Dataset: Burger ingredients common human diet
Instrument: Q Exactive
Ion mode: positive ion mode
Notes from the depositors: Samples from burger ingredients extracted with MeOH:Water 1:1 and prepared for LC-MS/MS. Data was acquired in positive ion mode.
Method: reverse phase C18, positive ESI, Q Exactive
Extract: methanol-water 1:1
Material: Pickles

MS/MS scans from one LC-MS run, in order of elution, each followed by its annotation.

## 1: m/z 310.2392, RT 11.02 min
55.0548 , 43 = C4H7+ | 67.0547 , 100 = C5H7+ | 69.0704 , 19 = C5H9+ | 79.0545 , 21 = C6H7+ | 80.0497 , 17 = C5H6N+ | 81.0701 , 91 = C6H9+ | 82.0654 , 14 = C5H8N+ | 83.0857 , 27 = C6H11+ | 94.0656 , 18 = C6H8N+ | 97.1014 , 70 = C7H13+ | 107.0857 , 23 = C8H11+ | 125.0964 , 60 = C8H13O+ | 140.1433 , 18 = C9H18N+ | 150.1280 , 98 = C10H16N+ | 269.2097 , 13 | 292.1985 , 15 | 292.2274 , 77 = C18H30NO2+ | 310.2391 , 17 = C18H32NO3+ precursor
Result: The ion is C18H32NO3+.

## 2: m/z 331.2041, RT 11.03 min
67.0547 , 43 = C5H7+ | 69.0703 , 34 = C5H9+ | 79.0545 , 26 = C6H7+ | 81.0702 , 73 = C6H9+ | 83.0857 , 29 = C6H11+ | 93.0700 , 66 = C7H9+ | 95.0857 , 64 = C7H11+ | 107.0856 , 48 = C8H11+ | 109.1014 , 29 = C8H13+ | 111.0805 , 19 = C7H11O+ | 119.0859 , 25 = C9H11+ | 121.1014 , 53 | 133.1014 , 31 | 135.1169 , 57 = C10H15+ | 147.1169 , 25 = C11H15+ | 149.1328 , 35 = C11H17+ | 277.2167 , 100 | 313.1931 , 40 = C18H30ClO2+
Result: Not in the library, but it fragments like FA 18:2;O offset by +33.9610 = +Cl -H. 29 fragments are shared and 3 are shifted. Ion C18H32ClO3+, neutral C18H31ClO3. The link is tentative.

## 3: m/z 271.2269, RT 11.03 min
55.0548 , 12 = C4H7+ | 67.0547 , 22 = C5H7+ | 69.0703 , 44 = C5H9+ | 81.0702 , 56 = C6H9+ | 83.0858 , 52 = C6H11+ | 95.0856 , 100 = C7H11+ | 97.1014 , 36 = C7H13+ | 109.1013 , 64 = C8H13+ | 111.1170 , 18 = C8H15+ | 121.1014 , 17 | 123.1169 , 32 = C9H15+ | 135.1169 , 30 = C10H15+ | 137.1324 , 13 = C10H17+ | 207.2110 , 16 | 217.1952 , 16 | 235.2058 , 23 = C16H27O+ | 253.2163 , 17 = C16H29O2+ | 271.2272 , 55 = C16H31O3+ precursor
Result: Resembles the [M+H]+ spectrum of FA 16:1 (m/z 255.2319); the precursor differs by +O. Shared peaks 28, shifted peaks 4. Ion C16H31O3+, neutral C16H30O3. Likely change: an extra oxygen (hydroxylated or oxidized form). The scaffold is a hypothesis.

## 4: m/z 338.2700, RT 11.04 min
69.0703 , 9 = C5H9+ | 79.0545 , 7 = C6H7+ | 81.0702 , 8 = C6H9+ | 83.0859 , 8 = C6H11+ | 93.0701 , 10 = C7H9+ | 95.0857 , 10 = C7H11+ | 97.0652 , 8 = C6H9O+ | 97.1012 , 10 = C7H13+ | 105.0701 , 8 = C8H9+ | 107.0856 , 9 = C8H11+ | 109.1012 , 8 = C8H13+ | 119.0858 , 8 = C9H11+ | 121.1011 , 7 | 133.1014 , 11 | 147.1171 , 8 = C11H15+ | 159.1175 , 6 = C12H15+ | 275.2010 , 100 = C18H27O2+ | 293.2115 , 16 = C18H29O3+
Result: The ion is C20H36NO3+.

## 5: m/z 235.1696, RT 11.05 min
57.0704 , 13 = C4H9+ | 81.0701 , 1 = C6H9+ | 93.0701 , 1 = C7H9+ | 107.0857 , 1 = C8H11+ | 119.0858 , 1 = C9H11+ | 121.1012 , 1 | 123.0442 , 1 = C7H7O2+ | 133.1013 , 1 | 179.1068 , 18 = C11H15O2+ | 217.1955 , 1 | 235.1696 , 100 = C15H23O2+ precursor
Result: The ion is C15H23O2+.

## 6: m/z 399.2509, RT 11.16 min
55.0548 , 34 = C4H7+ | 57.0704 , 75 = C4H9+ (piece *CCCC) | 59.0497 , 6 = C3H7O+ | 83.0859 , 32 = C6H11+ | 91.0542 , 4 = C7H7+ | 98.9844 , 14 = H4O4P+ | 101.0963 , 35 = C6H13O+ (piece *CCOCCCC) | 113.9678 , 4 | 119.0855 , 8 = C9H11+ | 125.0003 , 7 = C2H6O4P+ | 143.0107 , 17 = C2H8O5P+ | 199.0732 , 100 = C6H16O5P+ | 243.1001 , 5 = C8H20O6P+ | 299.1624 , 65 = C12H28O6P+ (piece *OP(=O)(OCCOCCCC)OCCOCCCC) | 320.0067 , 5 | 340.2825 , 5 | 399.2527 , 13 = C18H40O7P+ precursor
Result: C18H39O7P, seen as [M+H]+; assigned to Tri(butoxyethyl)phosphate, CCCCOCCOP(=O)(OCCOCCCC)OCCOCCCC. Likely class: Organic phosphoric acids and derivatives.
Candidates for C18H39O7P [M+H]+, with the chance of each: 97% Tri(butoxyethyl)phosphate, CCCCOCCOP(=O)(OCCOCCCC)OCCOCCCC; 3% other

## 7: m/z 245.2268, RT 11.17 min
67.0547 , 8 = C5H7+ | 81.0701 , 14 = C6H9+ | 93.0702 , 9 = C7H9+ | 95.0858 , 17 = C7H11+ | 105.0700 , 11 = C8H9+ | 107.0856 , 9 = C8H11+ | 109.1015 , 9 = C8H13+ | 119.0856 , 16 = C9H11+ | 121.1014 , 16 | 133.1013 , 20 | 135.1168 , 11 = C10H15+ | 147.1172 , 21 = C11H15+ | 149.1326 , 15 = C11H17+ | 161.1326 , 17 = C12H17+ | 163.1482 , 11 = C12H19+ | 175.1483 , 13 = C13H19+ | 189.1642 , 10 = C14H21+ | 245.2268 , 100 = C18H29+ precursor
Result: The ion is C18H29+.

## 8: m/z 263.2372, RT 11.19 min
67.0547 , 26 = C5H7+ | 81.0701 , 46 = C6H9+ | 93.0700 , 12 = C7H9+ | 95.0856 , 51 = C7H11+ | 107.0857 , 12 = C8H11+ | 109.1013 , 38 = C8H13+ | 119.0857 , 11 = C9H11+ | 121.1014 , 16 | 123.1169 , 19 = C9H15+ | 133.1013 , 16 | 135.1170 , 10 = C10H15+ | 147.1170 , 13 = C11H15+ | 149.1327 , 11 = C11H17+ | 161.1328 , 12 = C12H17+ | 163.1483 , 11 = C12H19+ | 175.1483 , 10 = C13H19+ | 245.2267 , 52 = C18H29+ | 263.2372 , 100 = C18H31O+ precursor
Result: The ion is C18H31O+. Likely class: Fatty Acyls.

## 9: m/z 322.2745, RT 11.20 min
57.0704 , 25 = C4H9+ | 62.0605 , 100 = C2H8NO+ | 67.0547 , 22 = C5H7+ | 69.0703 , 66 = C5H9+ | 81.0701 , 51 = C6H9+ | 83.0858 , 71 = C6H11+ | 95.0856 , 43 = C7H11+ | 97.1013 , 84 = C7H13+ | 109.1013 , 35 = C8H13+ | 111.1170 , 47 = C8H15+ | 121.1013 , 23 | 133.1013 , 25 | 135.1170 , 23 = C10H15+ | 147.1169 , 27 = C11H15+ | 161.1326 , 24 = C12H17+ | 245.2267 , 86 = C18H29+ | 263.2372 , 96 = C18H31O+ | 281.2478 , 23 = C18H33O2+
Result: Fragments are those of a N-acylethanolamine. Mass fits NAE 18:3, C20H35NO2, as [M+H]+. The chain is known only by its carbons and double bonds.

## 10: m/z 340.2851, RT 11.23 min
67.0546 , 6 = C5H7+ | 79.0546 , 4 | 81.0701 , 7 = C6H9+ | 93.0701 , 7 = C7H9+ | 95.0493 , 5 = C6H7O+ | 105.0701 , 4 = C8H9+ | 107.0860 , 6 = C8H11+ | 109.1014 , 4 = C8H13+ | 133.1015 , 5 | 135.0807 , 7 = C9H11O+ | 136.0844 , 5 | 151.1120 , 16 = C10H15O+ | 161.1328 , 6 = C12H17+ | 181.1225 , 5 = C11H17O2+ | 231.2112 , 4 | 259.2067 , 5 = C18H27O+ | 277.2166 , 100 = C18H29O2+ | 295.2269 , 15 = C18H31O3+
Result: Likely formula C20H34O3 ([M+NH4]+, ion C20H38NO3+).

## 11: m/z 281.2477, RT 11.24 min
57.0704 , 21 = C4H9+ | 69.0703 , 33 = C5H9+ | 71.0496 , 20 = C4H7O+ | 81.0702 , 40 = C6H9+ | 83.0858 , 29 = C6H11+ | 93.0700 , 18 = C7H9+ | 95.0857 , 56 = C7H11+ | 97.1014 , 27 = C7H13+ | 99.0442 , 100 = C5H7O2+ | 107.0856 , 20 = C8H11+ | 109.1014 , 24 = C8H13+ | 121.1012 , 24 | 127.0757 , 21 = C7H11O2+ | 133.1014 , 22 | 205.1955 , 19 = C15H25+ | 245.2265 , 38 = C18H29+ | 263.2375 , 20 = C18H31O+ | 281.2476 , 29 = C18H33O2+ precursor
Result: The ion is C18H33O2+.

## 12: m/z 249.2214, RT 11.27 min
55.0548 , 6 = C4H7+ | 67.0546 , 15 = C5H7+ | 69.0703 , 22 = C5H9+ | 79.0545 , 9 = C6H7+ | 81.0338 , 19 = C5H5O+ | 81.0702 , 18 = C6H9+ | 83.0494 , 9 = C5H7O+ | 93.0700 , 12 = C7H9+ | 95.0493 , 26 = C6H7O+ | 95.0857 , 10 = C7H11+ | 105.0701 , 6 = C8H9+ | 107.0857 , 9 = C8H11+ | 109.1014 , 9 = C8H13+ | 133.1013 , 12 | 151.1120 , 34 = C10H15O+ | 165.1275 , 6 = C11H17O+ | 231.2111 , 7 = C17H27+ | 249.2217 , 100 = C17H29O+ precursor
Result: The ion is C17H29O+.

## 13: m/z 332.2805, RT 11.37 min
57.0705 , 25 = C4H9+ | 67.0547 , 17 = C5H7+ | 69.0702 , 17 = C5H9+ | 71.0859 , 39 = C5H11+ | 81.0702 , 52 = C6H9+ | 83.0857 , 10 = C6H11+ | 85.0651 , 14 = C5H9O+ | 85.1013 , 22 = C6H13+ | 91.0547 , 9 = C7H7+ | 93.0700 , 9 = C7H9+ | 95.0492 , 18 = C6H7O+ | 95.0857 , 42 = C7H11+ | 107.0856 , 12 = C8H11+ | 109.0650 , 100 = C7H9O+ | 109.1011 , 15 = C8H13+ | 155.1438 , 17 = C10H19O+ | 221.1905 , 60 = C15H25O+ | 279.2331 , 9 = C18H31O2+
Result: Likely formula C18H34O4 ([M+NH4]+, ion C18H38NO4+).

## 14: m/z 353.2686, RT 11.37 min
67.0547 , 20 = C5H7+ | 79.0545 , 12 = C6H7+ | 81.0702 , 34 = C6H9+ | 93.0701 , 20 = C7H9+ | 95.0857 , 35 = C7H11+ | 107.0854 , 17 = C8H11+ | 109.1014 , 16 = C8H13+ | 121.1014 , 27 | 123.1169 , 12 = C9H15+ | 131.0856 , 11 = C10H11+ | 135.1170 , 20 = C10H15+ | 145.1013 , 10 = C11H13+ | 149.1328 , 19 = C11H17+ | 163.1481 , 12 = C12H19+ | 173.1329 , 13 = C13H17+ | 243.2120 , 24 = C18H27+ | 261.2218 , 54 = C18H29O+ | 353.2668 , 100 = C21H37O4+ precursor
Result: [M+H]+ of MG 18:3, C21H36O4; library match, given at the level the spectrum supports.

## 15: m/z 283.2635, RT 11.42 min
55.0549 , 30 = C4H7+ | 57.0705 , 63 = C4H9+ | 67.0547 , 31 = C5H7+ | 69.0703 , 65 = C5H9+ | 71.0860 , 52 = C5H11+ | 81.0701 , 76 = C6H9+ | 83.0858 , 57 = C6H11+ | 85.1014 , 37 = C6H13+ | 93.0700 , 35 = C7H9+ | 95.0857 , 100 = C7H11+ | 97.0651 , 29 = C6H9O+ | 97.1013 , 63 = C7H13+ | 107.0859 , 37 = C8H11+ | 109.1013 , 49 = C8H13+ | 121.1014 , 37 | 135.1170 , 62 = C10H15+ | 149.1327 , 41 = C11H17+ | 247.2426 , 48 = C18H31+
Result: The ion is C18H35O2+.

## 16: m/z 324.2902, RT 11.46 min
57.0704 , 4 = C4H9+ | 62.0605 , 100 = C2H8NO+ | 67.0547 , 7 = C5H7+ | 69.0703 , 6 = C5H9+ | 71.0860 , 4 | 81.0702 , 11 = C6H9+ | 83.0858 , 5 = C6H11+ | 95.0856 , 10 = C7H11+ | 97.1013 , 4 | 109.1013 , 6 = C8H13+ | 121.1013 , 3 | 135.1171 , 4 | 149.1328 , 3 | 247.2428 , 4 = C18H31+ | 265.2524 , 4 = C18H33O+ | 306.2806 , 4 | 307.2633 , 4 = C20H35O2+ | 324.2902 , 16 = C20H38NO2+ precursor
Result: [M+H]+ of NAE 18:2, C20H37NO2.

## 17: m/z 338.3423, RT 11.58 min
55.0548 , 20 = C4H7+ | 57.0705 , 46 = C4H9+ | 69.0703 , 47 = C5H9+ | 71.0860 , 32 = C5H11+ | 81.0702 , 35 = C6H9+ | 83.0858 , 52 = C6H11+ | 95.0858 , 35 = C7H11+ | 97.1014 , 49 = C7H13+ | 109.1014 , 27 = C8H13+ | 111.1171 , 30 = C8H15+ | 114.0916 , 21 = C6H12NO+ | 121.1012 , 25 | 135.1168 , 34 = C10H15+ | 149.1327 , 22 = C11H17+ | 297.2409 , 47 | 303.3051 , 28 = C22H39+ | 321.3158 , 44 = C22H41O+ | 338.3421 , 100 = C22H44NO+ precursor
Result: C22H43NO, seen as [M+H]+: FA 22:1 amide.

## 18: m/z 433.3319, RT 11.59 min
57.0704 , 60 = C4H9+ | 71.0859 , 100 = C5H11+ | 85.1014 , 80 = C6H13+ | 90.9286 , 2 | 99.1171 , 2 | 119.0855 , 2 | 149.0236 , 73 = C8H5O3+ | 150.8257 , 2 | 167.0335 , 3 | 351.8947 , 2
Result: The ion is C27H45O4+.

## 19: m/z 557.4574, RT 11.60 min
55.0548 , 24 = C4H7+ | 67.0547 , 44 = C5H7+ | 69.0703 , 30 = C5H9+ | 81.0701 , 72 = C6H9+ | 83.0858 , 26 = C6H11+ | 95.0857 , 62 = C7H11+ | 105.0701 , 39 = C8H9+ | 109.1013 , 31 = C8H13+ | 119.0857 , 62 = C9H11+ | 131.0857 , 24 = C10H11+ | 133.1015 , 31 | 145.1014 , 32 = C11H13+ | 161.1328 , 36 = C12H17+ | 173.1324 , 24 = C13H17+ | 175.1487 , 26 = C13H19+ | 187.1480 , 27 = C14H19+ | 521.4360 , 24 = C36H57O2+ | 557.4575 , 100 = C36H61O4+ precursor
Result: The ion is C36H61O4+.

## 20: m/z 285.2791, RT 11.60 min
55.0548 , 23 = C4H7+ | 57.0705 , 14 = C4H9+ | 67.0547 , 14 = C5H7+ | 69.0702 , 35 = C5H9+ | 71.0860 , 11 = C5H11+ | 81.0701 , 64 = C6H9+ | 83.0858 , 58 = C6H11+ | 85.1014 , 9 = C6H13+ | 94.8962 , 6 | 95.0857 , 100 = C7H11+ | 97.1013 , 45 = C7H13+ | 109.1013 , 66 = C8H13+ | 111.1175 , 12 = C8H15+ | 123.1170 , 25 = C9H15+ | 249.2585 , 15 = C18H33+ | 267.2695 , 12 = C18H35O+
Result: The ion is C18H37O2+. Likely class: Fatty Acyls.

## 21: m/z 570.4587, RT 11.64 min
87.0441 , 3 | 89.0599 , 100 = C4H9O2+ | 133.0861 , 62 | 150.8999 , 2 | 177.1122 , 19 = C8H17O4+ | 221.1393 , 4 | 283.1750 , 5 = C12H27O7+ | 371.2277 , 22 = C16H35O9+
Result: Likely formula C29H60O9 ([M+NH4]+, ion C29H64NO9+). Likely class: Organooxygen compounds.
Candidates for C29H60O9 [M+NH4]+, with the chance of each: 26% CCCCCCCCCCCC(C)OCCOCCOCCOCCOCCOCCOCCOCCO; 14% CCCCCCCCCCCCCOCCOCCOCCOCCOCCOCCOCCOCCO; 4% CCCCCCCCCCC(CC)OCCOCCOCCOCCOCCOCCOCCOCCO (in silico); 3% CCCCCCC(CCCCCC)OCCOCCOCCOCCOCCOCCOCCOCCO (in silico); 53% other

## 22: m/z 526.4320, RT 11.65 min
89.0599 , 100 | 133.0861 , 65 | 177.1125 , 11 | 283.1751 , 3 | 327.2016 , 38 = C14H31O8+
Result: Likely formula C27H56O8 ([M+NH4]+, ion C27H60NO8+).
Candidates for C27H56O8 [M+NH4]+, with the chance of each: 19% CCCCCCCCCCCCCOCCOCCOCCOCCOCCOCCOCCO; 10% CCCCCCCCCCCC(C)OCCOCCOCCOCCOCCOCCOCCO (in silico); 71% other

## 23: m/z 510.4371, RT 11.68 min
89.0599 , 100 | 90.0631 , 6 | 133.0860 , 71 | 176.0713 , 5 | 177.1120 , 27 | 195.1231 , 9 = C8H19O5+ | 239.1496 , 7 = C10H23O6+ | 275.3360 , 6 | 283.1753 , 92 = C12H27O7+ | 318.3019 , 5 | 432.1402 , 6 | 469.3278 , 33 | 510.4388 , 18 = C27H60NO7+ precursor
Result: Likely formula C27H56O7 ([M+NH4]+, ion C27H60NO7+).
Candidates for C27H56O7 [M+NH4]+, with the chance of each: 36% CCCCCCCCCCCCCCCOCCOCCOCCOCCOCCOCCO; 7% CCCCCCCCCCCCCC(C)OCCOCCOCCOCCOCCOCCO (in silico); 57% other

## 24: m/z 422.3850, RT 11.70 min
89.0599 , 40 | 107.0705 , 5 = C4H11O3+ | 117.9722 , 3 | 133.0859 , 28 | 151.0958 , 3 | 177.1126 , 5 | 195.1230 , 100 = C8H19O5+ | 209.0824 , 3 | 240.1532 , 3 | 377.3280 , 3
Result: Likely formula C23H48O5 ([M+NH4]+, ion C23H52NO5+).
Candidates for C23H48O5 [M+NH4]+, with the chance of each: 48% 2-[2-[2-(2-pentadecoxyethoxy)ethoxy]ethoxy]ethanol, CCCCCCCCCCCCCCCOCCOCCOCCOCCO; 52% other

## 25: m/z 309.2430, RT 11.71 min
67.0547 , 24 = C5H7+ | 69.0703 , 25 = C5H9+ | 71.0859 , 34 = C5H11+ | 79.0544 , 16 = C6H7+ | 81.0701 , 31 = C6H9+ | 93.0700 , 27 = C7H9+ | 95.0493 , 16 = C6H7O+ | 95.0856 , 23 = C7H11+ | 99.0807 , 21 = C6H11O+ | 105.0700 , 18 = C8H9+ | 107.0857 , 23 = C8H11+ | 109.1012 , 16 = C8H13+ | 125.0962 , 18 = C8H13O+ | 133.1011 , 18 | 135.1173 , 15 = C10H15+ | 151.1120 , 51 = C10H15O+ | 161.1327 , 17 = C12H17+ | 277.2164 , 100 = C18H29O2+
Result: The ion is C19H33O3+.

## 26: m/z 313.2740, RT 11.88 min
57.0341 , 13 = C3H5O+ | 57.0705 , 41 = C4H9+ | 61.0055 , 3 | 67.0547 , 6 = C5H7+ | 69.0703 , 9 = C5H9+ | 71.0860 , 27 = C5H11+ | 81.0701 , 16 = C6H9+ | 83.0859 , 14 = C6H11+ | 85.1016 , 17 = C6H13+ | 95.0859 , 23 = C7H11+ | 95.0914 , 4 | 97.1009 , 4 = C7H13+ | 109.1015 , 10 = C8H13+ | 123.1169 , 4 = C9H15+ | 255.8901 , 4 | 257.2477 , 9 = C16H33O2+ | 313.2742 , 100 = C19H37O3+ precursor
Result: The ion is C19H37O3+. Likely class: Glycerolipids.

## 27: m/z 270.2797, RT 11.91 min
57.0704 , 14 = C4H9+ | 60.0449 , 16 = C2H6NO+ | 71.0860 , 14 = C5H11+ | 158.1540 , 25 = C9H20NO+ | 190.8610 , 3 | 270.2795 , 100 = C17H36NO+ precursor
Result: Likely formula C17H35NO ([M+H]+, ion C17H36NO+).
Candidates for C17H35NO [M+H]+, with the chance of each: 12% 7-methyl-N-octyloctanamide, CCCCCCCCNC(=O)CCCCCC(C)C; 5% Capsi-amide, CC(=O)NCCCCCCCCCCCCC(C)C; 4% 2-ethyl-N-octylheptanamide, CCCCCCCCNC(=O)C(CC)CCCCC; 79% other

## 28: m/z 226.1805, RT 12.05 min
67.0547 , 30 = C5H7+ | 79.0546 , 19 = C6H7+ | 81.0701 , 89 = C6H9+ | 83.0859 , 20 = C6H11+ | 93.0700 , 32 = C7H9+ | 95.0857 , 67 = C7H11+ | 97.0650 , 15 = C6H9O+ | 107.0856 , 62 = C8H11+ | 121.1014 , 26 | 131.0857 , 43 = C10H11+ | 147.1172 , 18 = C11H15+ | 149.1328 , 23 = C11H17+ | 163.1485 , 38 = C12H19+ | 173.1328 , 100 = C13H17+ | 180.1749 , 24 = C12H22N+ | 191.1435 , 29 = C13H19O+ | 209.1538 , 26 = C13H21O2+ | 226.1805 , 78 = C13H24NO2+ precursor
Result: The ion is C13H24NO2+.

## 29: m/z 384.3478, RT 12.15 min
57.0706 , 15 = C4H9+ | 69.0703 , 27 = C5H9+ | 71.0860 , 14 = C5H11+ | 81.0702 , 19 = C6H9+ | 83.0858 , 27 = C6H11+ | 85.1014 , 8 = C6H13+ | 95.0855 , 19 = C7H11+ | 97.1013 , 30 = C7H13+ | 109.1014 , 13 = C8H13+ | 111.0807 , 9 = C7H11O+ | 111.1172 , 12 = C8H15+ | 114.0918 , 12 = C6H12NO+ | 121.1015 , 13 | 135.1169 , 14 = C10H15+ | 149.1330 , 8 = C11H17+ | 303.3058 , 20 = C22H39+ | 321.3161 , 30 = C22H41O+ | 338.3421 , 100 = C22H44NO+
Result: Likely formula C23H45NO3 ([M+H]+, ion C23H46NO3+).
Candidates for C23H45NO3 [M+H]+, with the chance of each: 14% 23-amino-23-oxotricosanoic acid, NC(=O)CCCCCCCCCCCCCCCCCCCCCC(=O)O; 86% other
